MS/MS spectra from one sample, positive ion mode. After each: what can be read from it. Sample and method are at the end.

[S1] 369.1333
1. 89.038 4 [C7H5+]
2. 117.034 17 [C8H5O+]
3. 134.036 4
4. 136.053 5
5. 137.060 5 [C8H9O2+]
6. 145.028 53 [C9H5O2+]
7. 146.034 6
8. 149.060 16 [C9H9O2+]
9. 151.039 5 [C8H7O3+]
10. 151.074 9 [C9H11O2+]
11. 161.059 14 [C10H9O2+]
12. 175.076 8 [C11H11O2+]
13. 177.055 100 [C10H9O3+]
14. 178.059 9
15. 219.065 8 [C12H11O4+]
16. 225.091 6 [C15H13O2+]
17. 245.081 8 [C14H13O4+]
18. 253.086 9 [C16H13O3+]
19. 285.112 46 [C17H17O4+ loss of C4H4O2]
20. 286.115 7
21. 369.133 23 [precursor]
Annotation: curcumin, C21H20O6, [M+H]+, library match (level 2). SMILES COc1cc(C=CC(=O)CC(=O)C=Cc2ccc(O)c(OC)c2)ccc1O The isomer COc1cc(C=CC(=O)C=C(O)C=Cc2ccc(O)c(OC)c2)ccc1O fits about as well. tR 243 s.

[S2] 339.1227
1. 91.053 8 [C7H7+ benzyl/tropylium]
2. 105.044 3
3. 117.034 17 [C8H5O+]
4. 119.048 41 [C8H7O+]
5. 131.049 12 [C9H7O+]
6. 131.087 3
7. 132.053 3
8. 134.036 8
9. 136.052 8
10. 137.066 7
11. 145.028 46 [C9H5O2+]
12. 145.069 7
13. 146.032 6
14. 147.044 100 [C9H7O2+ coumaroyl acylium]
15. 148.046 13
16. 149.061 15
17. 152.043 3
18. 161.061 6
19. 165.073 6
20. 176.059 5
21. 177.055 70 [C10H9O3+ feruloyl acylium]
22. 178.057 5
23. 183.041 4
24. 185.035 3
25. 189.052 5
26. 195.080 18 [C14H11O+]
27. 198.145 4
28. 219.073 5
29. 223.075 32 [C15H11O2+]
30. 245.077 5
31. 250.133 3
32. 255.101 88 [C16H15O3+ loss of C4H4O2]
33. 256.106 10
34. 269.119 4
35. 337.274 3
36. 339.123 53 [precursor]
Annotation: Best structure, with high confidence: Demethoxycurcumin, COc1cc(C=CC(=O)CC(=O)C=Cc2ccc(O)cc2)ccc1O (C20H18O5, [M+H]+). Likely class: Diarylheptanoids. tR 245 s.
Ranked candidates for C20H18O5 [M+H]+: Demethoxycurcumin, COc1cc(C=CC(=O)CC(=O)C=Cc2ccc(O)cc2)ccc1O: 0.93; something else: 0.07

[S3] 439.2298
1. 79.055 4 [C6H7+]
2. 89.059 1 [C4H9O2+]
3. 90.062 2
4. 93.070 6 [C7H9+]
5. 94.071 1
6. 95.085 3 [C7H11+]
7. 97.102 2 [C7H13+]
8. 107.085 4 [C8H11+]
9. 109.100 2
10. 121.101 6 [C9H13+]
11. 135.116 3 [C10H15+]
12. 145.100 1 [C11H13+]
13. 149.130 2
14. 151.075 2 [C9H11O2+]
15. 151.108 1
16. 155.081 1
17. 173.086 1
18. 177.163 17 [C13H21+]
19. 178.162 2
20. 195.174 2 [C13H23O+]
21. 210.078 1
22. 211.081 2 [C7H15O7+]
23. 227.213 1
24. 237.180 3
25. 259.171 2
26. 268.154 1
27. 293.173 1
28. 297.205 1 [C17H29O4+]
29. 299.266 2
30. 319.190 3 [C19H27O4+]
31. 377.233 1
32. 379.211 28 [C21H31O6+ loss of H5NaO2]
33. 380.216 5
34. 381.216 2
35. 437.252 9
36. 439.230 100 [precursor]
Annotation: Ion C21H36NaO8+, likely [M+Na]+ of C21H36O8; structure open. Likely class: Carboxylic acids and derivatives. tR 247 s.

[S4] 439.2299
1. 79.055 3 [C6H7+]
2. 83.011 1 [C2H4NaO2+]
3. 89.059 1 [C4H9O2+]
4. 93.069 5 [C7H9+]
5. 105.068 1
6. 107.086 3 [C8H11+]
7. 108.876 1
8. 109.100 1
9. 118.919 1
10. 119.083 1
11. 121.065 1
12. 121.100 8 [C9H13+]
13. 133.084 1
14. 135.116 3 [C10H15+]
15. 153.127 1
16. 175.145 1
17. 177.163 11 [C13H21+]
18. 178.166 2
19. 179.169 1
20. 181.121 1
21. 213.964 1
22. 237.174 1
23. 243.211 1
24. 259.206 1
25. 299.253 2
26. 319.189 4 [C19H27O4+]
27. 336.206 1
28. 360.227 1
29. 377.229 1 [C20H34NaO5+ loss of CH2O3]
30. 379.209 20 [C19H32NaO6+ loss of C2H4O2]
31. 380.216 2
32. 381.218 2
33. 415.181 1
34. 436.344 1
35. 437.248 4
36. 439.230 100 [precursor]
Annotation: Ion C21H36NaO8+, likely [M+Na]+ of C21H36O8; structure open. Likely class: Carboxylic acids and derivatives. tR 248 s.

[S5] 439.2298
1. 79.053 8 [C6H7+]
2. 81.073 3
3. 83.085 2 [C6H11+]
4. 93.070 9 [C7H9+]
5. 95.084 2
6. 97.066 1
7. 105.068 2
8. 107.085 2 [C8H11+]
9. 109.096 1
10. 121.101 8 [C9H13+]
11. 135.117 1
12. 136.163 2
13. 145.099 2
14. 149.094 2 [C8H14NaO+]
15. 149.132 2 [C11H17+]
16. 177.164 22 [C13H21+]
17. 178.168 3
18. 196.169 1
19. 212.105 1
20. 229.215 2
21. 243.217 1
22. 250.149 2
23. 269.266 1
24. 299.243 3
25. 319.191 5 [C19H27O4+]
26. 320.188 5
27. 347.104 2
28. 378.230 2
29. 379.209 38 [C19H32NaO6+ loss of C2H4O2]
30. 379.267 1
31. 380.222 8
32. 381.218 2
33. 409.372 1
34. 423.309 2
35. 437.247 18
36. 439.230 100 [precursor]
Annotation: Ion C21H36NaO8+, likely [M+Na]+ of C21H36O8; structure open. Likely class: Carboxylic acids and derivatives. tR 249 s.

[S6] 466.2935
1. 80.052 7
2. 97.101 6 [C7H13+]
3. 107.090 4
4. 121.065 5 [C8H9O+]
5. 133.085 8 [C6H13O3+]
6. 138.065 4
7. 146.092 5
8. 149.096 19 [C10H13O+]
9. 151.109 6
10. 155.010 7 [C3H8O5P+]
11. 155.107 7 [C9H15O2+]
12. 175.114 5
13. 180.087 5
14. 189.123 6
15. 189.187 6
16. 190.132 9
17. 191.112 5
18. 220.902 5
19. 247.218 5
20. 264.196 5
21. 267.185 4
22. 287.172 6
23. 293.145 4
24. 294.281 7
25. 324.142 4
26. 325.273 100 [C20H37O3+]
27. 326.277 13
28. 353.158 5
29. 405.244 11
30. 407.202 5
31. 411.348 4
32. 444.842 5
33. 448.281 12 [C22H43NO6P+ loss of H2O]
34. 449.299 5
35. 450.292 5
36. 464.377 4
Annotation: Fragments are those of a lysophosphatidylethanolamine. Mass fits LPE 17:1, C22H44NO7P, as [M+H]+. tR 251 s.

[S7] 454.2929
1. 216.063 7 [C5H15NO6P+]
2. 282.279 11 [C18H36NO+]
3. 313.273 100 [C19H37O3+]
4. 314.276 16
5. 393.240 7 [C19H38O6P+ loss of C2H7NO]
6. 436.281 7 [C21H43NO6P+ loss of H2O]
7. 454.293 9 [precursor]
Annotation: [M+H]+ of LPE 16:0, C21H44NO7P (rule-based lipid annotation). tR 256 s.

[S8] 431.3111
1. 83.090 5
2. 88.038 5
3. 97.065 4
4. 100.037 6
5. 106.050 34 [C3H8NO3+]
6. 107.050 6 [C7H7O+]
7. 116.035 8
8. 118.922 4
9. 131.090 4
10. 145.061 40 [C5H9N2O3+]
11. 146.063 5
12. 149.095 12 [C10H13O+]
13. 152.126 6
14. 163.074 11
15. 163.139 5
16. 164.067 5
17. 164.099 4
18. 187.072 11 [C7H11N2O4+]
19. 217.190 5 [C11H25N2O2+]
20. 233.228 11
21. 251.237 43 [C17H31O+]
22. 280.262 26
23. 298.275 24 [C18H36NO2+]
24. 299.280 7
25. 308.261 13
26. 309.256 5
27. 326.268 100 [C19H36NO3+]
28. 327.273 10
29. 328.294 4
30. 372.269 5
31. 395.292 12
32. 412.327 5
33. 413.302 52 [C22H41N2O5+ loss of H2O]
34. 414.304 12
35. 429.290 4
36. 431.305 10
Annotation: Ion C22H43N2O6+, likely [M+H]+ of C22H42N2O6; structure open. Likely class: Carboxylic acids and derivatives. tR 257 s.
Ranked candidates for C22H42N2O6 [M+H]+: N-3-hydroxy-13-methyl-hexadecanoyl glycyl-serine, CC(C)CCCCCCCCCCCC(O)CC(=O)NCC(=O)NC(CO)C(=O)O: 0.46; CCCCCCCCCCCCCCC(O)CC(=O)NCC(=O)NC(CO)C(=O)O (in silico): 0.04; something else: 0.50

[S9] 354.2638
1. 95.088 12
2. 96.048 10
3. 109.099 15
4. 122.102 6
5. 128.070 7 [C6H10NO2+]
6. 134.099 10
7. 135.132 9
8. 136.111 8 [C9H14N+]
9. 137.097 9 [C9H13O+]
10. 137.112 8
11. 142.962 8
12. 147.102 7 [C7H15O3+]
13. 151.150 7
14. 154.121 8
15. 165.090 7 [C10H13O2+]
16. 168.098 6
17. 175.143 11
18. 179.168 7
19. 182.072 7
20. 182.117 54 [C10H16NO2+]
21. 183.103 16 [C13H13N+•]
22. 200.127 47 [C10H18NO3+]
23. 201.132 20
24. 210.975 7
25. 224.128 17 [C12H18NO3+]
26. 233.190 9 [C16H25O+]
27. 235.209 8
28. 241.855 7
29. 242.139 72 [C12H20NO4+]
30. 291.188 7
31. 294.243 14 [C18H32NO2+ loss of C2H4O2]
32. 297.178 6
33. 298.240 7
34. 312.252 100 [C18H34NO3+ loss of C2H2O]
35. 313.250 23
36. 354.267 34 [precursor]
Annotation: The ion is C20H36NO4+. tR 257 s.

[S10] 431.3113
1. 85.102 4 [C6H13+]
2. 88.041 7
3. 93.068 6
4. 95.086 13 [C7H11+]
5. 98.063 5
6. 106.049 100 [C3H8NO3+]
7. 107.053 7
8. 109.105 7
9. 111.118 5
10. 116.035 29 [C4H6NO3+]
11. 121.104 6
12. 133.101 5 [C10H13+]
13. 135.119 7
14. 137.131 5
15. 139.108 5
16. 143.045 5 [C5H7N2O3+]
17. 145.060 61 [C5H9N2O3+]
18. 146.061 4
19. 158.066 5
20. 163.073 60
21. 163.148 8 [C12H19+]
22. 164.075 6
23. 204.085 4
24. 233.229 12
25. 251.238 13 [C17H31O+]
26. 280.265 27
27. 281.269 6
28. 298.274 55 [C18H36NO2+]
29. 299.279 7
30. 308.260 20
31. 326.269 80 [C19H36NO3+]
32. 327.267 20
33. 395.290 17 [C22H39N2O4+ loss of 2 H2O]
34. 396.295 5
35. 413.302 67 [C22H41N2O5+ loss of H2O]
36. 414.309 10
Annotation: Ion C22H43N2O6+, likely [M+H]+ of C22H42N2O6; structure open. Likely class: Carboxylic acids and derivatives. tR 257 s.
Ranked candidates for C22H42N2O6 [M+H]+: N-3-hydroxy-13-methyl-hexadecanoyl glycyl-serine, CC(C)CCCCCCCCCCCC(O)CC(=O)NCC(=O)NC(CO)C(=O)O: 0.46; CCCCCCCCCCCCCCC(O)CC(=O)NCC(=O)NC(CO)C(=O)O (in silico): 0.04; something else: 0.50

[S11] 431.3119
1. 81.070 3
2. 88.041 6
3. 89.060 5
4. 100.040 7 [C4H6NO2+]
5. 106.049 60 [C3H8NO3+]
6. 116.033 6 [C4H6NO3+]
7. 123.116 5 [C9H15+]
8. 145.061 57 [C5H9N2O3+]
9. 146.058 4
10. 151.069 3
11. 163.071 25 [C5H11N2O4+]
12. 187.072 4 [C7H11N2O4+]
13. 251.238 17 [C17H31O+]
14. 280.263 10 [C18H34NO+]
15. 281.269 5
16. 298.272 31
17. 299.284 5
18. 308.260 14
19. 326.268 100 [C19H36NO3+]
20. 327.271 13
21. 395.290 19 [C22H39N2O4+ loss of 2 H2O]
22. 396.294 5
23. 413.301 61 [C22H41N2O5+ loss of H2O]
24. 414.305 10
25. 429.288 3
Annotation: Ion C22H43N2O6+, likely [M+H]+ of C22H42N2O6; structure open. Likely class: Carboxylic acids and derivatives. tR 258 s.
Ranked candidates for C22H42N2O6 [M+H]+: N-3-hydroxy-13-methyl-hexadecanoyl glycyl-serine, CC(C)CCCCCCCCCCCC(O)CC(=O)NCC(=O)NC(CO)C(=O)O: 0.46; CCCCCCCCCCCCCCC(O)CC(=O)NCC(=O)NC(CO)C(=O)O (in silico): 0.04; something else: 0.50

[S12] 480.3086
1. 155.011 4
2. 216.063 7 [C5H15NO6P+]
3. 308.293 11
4. 339.289 100 [C21H39O3+]
5. 340.292 22
6. 419.256 8 [C21H40O6P+ loss of C2H7NO]
7. 462.296 7 [C23H45NO6P+ loss of H2O]
8. 480.308 11 [precursor]
Annotation: Fragments are those of a lysophosphatidylethanolamine. Mass fits LPE 18:1, C23H46NO7P, as [M+H]+. tR 264 s.

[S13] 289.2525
1. 79.054 5 [C6H7+]
2. 81.070 29 [C6H9+]
3. 85.068 6
4. 95.086 15 [C7H11+]
5. 97.099 5
6. 107.082 9
7. 109.103 18
8. 110.105 4
9. 119.085 5 [C9H11+]
10. 121.101 24 [C9H13+]
11. 123.118 5
12. 125.096 4 [C8H13O+]
13. 126.100 6
14. 135.079 4
15. 135.119 9
16. 137.131 8
17. 141.129 4
18. 147.117 14 [C11H15+]
19. 149.133 22
20. 151.152 6
21. 159.116 18 [C12H15+]
22. 161.133 9 [C12H17+]
23. 163.147 12 [C12H19+]
24. 164.156 5
25. 171.149 4
26. 173.132 6 [C13H17+]
27. 179.148 6
28. 187.147 6
29. 189.166 5
30. 193.158 5 [C13H21O+ loss of C7H12]
31. 215.178 10
32. 231.211 23 [C17H27+ loss of C3H6O]
33. 269.265 11
34. 271.243 50 [C20H31+ loss of H2O]
35. 272.245 10
36. 289.253 100 [precursor]
Annotation: The ion is C20H33O+. tR 272 s.

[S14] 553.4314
1. 83.087 3
2. 85.101 16 [C6H13+]
3. 87.044 8 [C4H7O2+]
4. 89.060 100 [C4H9O2+]
5. 90.063 6
6. 97.101 7 [C7H13+]
7. 99.117 8 [C7H15+]
8. 113.132 8 [C8H17+]
9. 117.093 10
10. 127.150 12
11. 133.086 91 [C6H13O3+]
12. 134.092 5
13. 141.164 3
14. 177.112 39 [C8H17O4+]
15. 178.118 5
16. 183.210 17 [C13H27+]
17. 221.139 12 [C10H21O5+]
18. 227.236 8 [C15H31O+]
19. 271.265 13
20. 315.289 6 [C19H39O3+]
21. 327.197 4
22. 371.227 6 [C16H35O9+]
23. 509.402 3
24. 553.429 11 [precursor]
Annotation: Ion C29H61O9+, likely [M+H]+ of C29H60O9; structure open. tR 300 s.
Ranked candidates for C29H60O9 [M+H]+: CCCCCCCCCCCCCOCCOCCOCCOCCOCCOCCOCCOCCO: 0.36; CC(C)CCCCCCCCCCOCCOCCOCCOCCOCCOCCOCCOCCO: 0.05; something else: 0.59

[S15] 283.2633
1. 81.071 28 [C6H9+]
2. 83.087 71
3. 85.101 39 [C6H13+]
4. 93.070 22 [C7H9+]
5. 95.085 48 [C7H11+]
6. 97.064 21 [C6H9O+]
7. 97.101 61 [C7H13+]
8. 99.117 17 [C7H15+]
9. 107.086 26 [C8H11+]
10. 109.101 42 [C8H13+]
11. 111.081 36 [C7H11O+]
12. 111.116 32 [C8H15+]
13. 115.074 25 [C6H11O2+]
14. 121.102 33 [C9H13+]
15. 123.119 23
16. 125.095 25
17. 125.131 15
18. 135.116 48 [C10H15+]
19. 137.133 19 [C10H17+]
20. 139.113 33 [C9H15O+]
21. 143.105 13
22. 149.132 68 [C11H17+]
23. 153.128 40 [C10H17O+]
24. 157.122 21 [C9H17O2+]
25. 163.148 38
26. 165.165 17 [C12H21+]
27. 167.145 18
28. 177.165 28
29. 178.168 12
30. 181.157 27
31. 191.179 24
32. 195.175 32 [C13H23O+ loss of C5H12O]
33. 209.188 18
34. 247.242 100 [C18H31+ loss of 2 H2O]
35. 248.247 19
36. 265.253 62 [C18H33O+ loss of H2O]
Annotation: The ion is C18H35O2+. tR 301 s.

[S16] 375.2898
1. 93.066 17
2. 109.101 10 [C8H13+]
3. 115.055 10
4. 119.086 30 [C9H11+]
5. 121.100 26 [C9H13+]
6. 123.081 11 [C8H11O+]
7. 123.116 11 [C9H15+]
8. 127.075 13 [C7H11O2+]
9. 128.078 10
10. 129.070 9 [C10H9+]
11. 133.102 59
12. 135.116 38 [C10H15+]
13. 136.122 10
14. 141.086 9
15. 145.107 29
16. 147.116 45 [C11H15+]
17. 149.097 12
18. 149.135 21
19. 151.077 11
20. 161.130 13
21. 162.137 12
22. 175.144 24
23. 181.117 10
24. 189.165 11
25. 193.098 13
26. 195.140 38
27. 207.149 13
28. 227.180 10 [C17H23+]
29. 230.160 10
30. 253.230 11
31. 339.129 9
32. 339.268 47 [C24H35O+ loss of 2 H2O]
33. 357.278 100 [C24H37O2+ loss of H2O]
34. 358.279 30
35. 358.400 11
36. 370.061 10
Annotation: The ion is C24H39O3+. Likely class: Steroids and steroid derivatives. tR 301 s.

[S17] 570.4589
1. 85.101 19 [C6H13+]
2. 89.060 91 [C4H9O2+]
3. 90.065 5
4. 97.101 7 [C7H13+]
5. 99.119 10
6. 103.040 10 [C4H7O3+]
7. 107.071 5
8. 113.134 4
9. 117.089 5
10. 133.086 71 [C6H13O3+]
11. 134.092 6
12. 147.065 6 [C6H11O4+]
13. 147.119 4
14. 173.131 7
15. 175.103 4
16. 177.110 45
17. 178.116 13
18. 183.210 7 [C13H27+]
19. 221.137 19
20. 227.234 10
21. 271.262 26 [C17H35O2+]
22. 272.264 7
23. 283.172 8
24. 315.288 21
25. 327.208 8
26. 333.252 5
27. 371.226 28
28. 372.220 4
29. 509.398 11
30. 553.431 100 [C29H61O9+ loss of NH3]
31. 554.363 5
32. 554.438 27
33. 555.448 11
34. 568.342 6
35. 568.438 5
36. 570.458 58 [precursor]
Annotation: Ion C29H64NO9+, likely [M+NH4]+ of C29H60O9; structure open. Likely class: Organooxygen compounds. tR 301 s.
Ranked candidates for C29H60O9 [M+NH4]+: CCCCCCCCCCCCCOCCOCCOCCOCCOCCOCCOCCOCCO: 0.33; CC(C)CCCCCCCCCCOCCOCCOCCOCCOCCOCCOCCOCCO: 0.07; something else: 0.60

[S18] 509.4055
1. 85.101 19 [C6H13+]
2. 87.046 5
3. 89.060 100
4. 90.064 4
5. 97.101 7 [C7H13+]
6. 99.116 7 [C7H15+]
7. 107.067 3
8. 111.115 4
9. 113.131 8
10. 127.150 13
11. 133.086 79
12. 177.113 33
13. 178.117 4
14. 179.120 3
15. 183.213 12
16. 221.138 4
17. 227.237 6 [C15H31O+]
18. 239.149 3
19. 271.265 8
20. 283.174 6 [C12H27O7+]
21. 315.285 6
22. 327.204 11
23. 506.315 6
24. 507.293 19
Annotation: Ion C27H57O8+, likely [M+H]+ of C27H56O8; structure open. Likely class: Organooxygen compounds. tR 303 s.
Ranked candidates for C27H56O8 [M+H]+: CCCCCCCCCCCCCOCCOCCOCCOCCOCCOCCOCCO: 0.13; CC(C)CCCCCCCCCCOCCOCCOCCOCCOCCOCCOCCO: 0.09; something else: 0.78

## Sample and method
Sample origin: Homo sapiens
Mass spectrometer: maXis
Preparation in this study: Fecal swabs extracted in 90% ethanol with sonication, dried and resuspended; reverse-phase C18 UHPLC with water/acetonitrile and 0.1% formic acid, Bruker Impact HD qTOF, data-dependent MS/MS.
Study design: Human fecal swab extracts from a citizen-science cohort were profiled by untargeted LC-MS/MS to explore the stool metabolome. Samples were chosen to contrast antibiotic use history and the number of different plants eaten per week. Swab and solvent blanks were run alongside the samples.
Run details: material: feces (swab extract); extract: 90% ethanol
Project: AMG 500 09202016
